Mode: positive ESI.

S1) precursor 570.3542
60.0816 5 C3H10N+
67.0549 5 C5H7+
79.0548 5 C6H7+
81.0705 8 C6H9+
86.0970 13 C5H12N+
88.0398 16 C3H6NO2+
91.0548 7 C7H7+
93.0704 5 C7H9+
95.0859 4 C7H11+
98.9847 5 H4O4P+
104.1073 8 C5H14NO+
105.0703 6 C8H9+
106.0502 7 C3H8NO3+
117.0702 5 C9H9+
119.0856 6 C9H11+
124.9999 5 C2H6O4P+
145.1012 4
184.0733 100 C5H15NO4P+
185.0768 5
385.2734 4 C18H42O6P+
387.2893 8 C25H39O3+
511.2191 4
Annotation: [M+H]+ of LPC 22:5, C30H52NO7P (rule-based lipid annotation). Eluted at 5.3 min.

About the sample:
Species: Homo sapiens
Instrument: Q Exactive
Study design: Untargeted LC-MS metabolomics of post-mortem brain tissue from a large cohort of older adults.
Material: brain tissue
Title: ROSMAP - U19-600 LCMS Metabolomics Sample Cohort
